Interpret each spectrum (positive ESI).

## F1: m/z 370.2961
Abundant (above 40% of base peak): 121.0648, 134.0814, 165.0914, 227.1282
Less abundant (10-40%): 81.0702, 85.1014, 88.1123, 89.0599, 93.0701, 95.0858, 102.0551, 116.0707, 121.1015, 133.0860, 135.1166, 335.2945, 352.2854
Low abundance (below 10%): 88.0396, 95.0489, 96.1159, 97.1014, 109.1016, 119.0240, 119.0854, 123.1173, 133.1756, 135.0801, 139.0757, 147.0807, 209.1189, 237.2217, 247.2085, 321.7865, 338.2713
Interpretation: Assigned ions: 227.1282 C12H19O4+, 134.0814 C5H12NO3+. The ion is C21H40NO4+. Class: Carboxylic acids and derivatives. Estimated probability 1.00. Observed at 341 s.

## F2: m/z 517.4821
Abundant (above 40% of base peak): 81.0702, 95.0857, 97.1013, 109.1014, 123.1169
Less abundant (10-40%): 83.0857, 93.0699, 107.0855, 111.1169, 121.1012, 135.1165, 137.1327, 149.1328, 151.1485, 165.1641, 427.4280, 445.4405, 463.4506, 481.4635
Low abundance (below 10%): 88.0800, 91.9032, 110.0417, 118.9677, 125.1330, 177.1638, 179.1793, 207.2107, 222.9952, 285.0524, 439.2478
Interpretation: Main product ions: 123.1169 C9H15+, 109.1014 C8H13+, 97.1013 C7H13+, 95.0857 C7H11+, 83.0857 C6H11+, 81.0702 C6H9+. Ion C31H65O5+, likely [M+H]+ of C31H64O5; structure open. Class: Fatty Acyls. Estimated probability 0.97. Observed at 350 s.

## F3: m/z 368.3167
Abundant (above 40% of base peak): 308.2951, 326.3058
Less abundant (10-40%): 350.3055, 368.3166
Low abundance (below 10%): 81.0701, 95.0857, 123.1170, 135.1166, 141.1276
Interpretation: Fragments: 350.3055 C22H40NO2+, 326.3058 C20H40NO2+, 308.2951 C20H38NO+, 141.1276 C9H17O+. Ion formula probably C22H42NO3+. Estimated probability 0.86. Observed at 349 s.

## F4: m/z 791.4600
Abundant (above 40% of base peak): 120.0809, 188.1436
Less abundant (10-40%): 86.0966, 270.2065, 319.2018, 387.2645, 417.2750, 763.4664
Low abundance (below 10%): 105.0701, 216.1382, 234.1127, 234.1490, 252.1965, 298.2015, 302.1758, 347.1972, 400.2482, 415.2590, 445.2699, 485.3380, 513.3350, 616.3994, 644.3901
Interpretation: Peaks explained: 763.4664 C43H63N4O8+, 319.2018 C18H27N2O3+, 188.1436 C13H18N+, 120.0809 C8H10N+. Ion C44H63N4O9+, likely [M+H]+ of C44H62N4O9; structure open. Estimated probability 0.96. Observed at 346 s.

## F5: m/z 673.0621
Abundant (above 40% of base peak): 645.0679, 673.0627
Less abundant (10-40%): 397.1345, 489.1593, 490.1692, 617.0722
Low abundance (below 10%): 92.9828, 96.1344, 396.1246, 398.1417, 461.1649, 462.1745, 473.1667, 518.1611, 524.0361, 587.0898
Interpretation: Not annotated. Observed at 338 s.

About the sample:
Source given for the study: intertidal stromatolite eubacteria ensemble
Mass spectrometer: Q Exactive
Preparation in this study: Stromatolite extracts and Combiflash C18 fractions analysed by LC-MS/MS on a Q Exactive.
Setting: intertidal pool
Title: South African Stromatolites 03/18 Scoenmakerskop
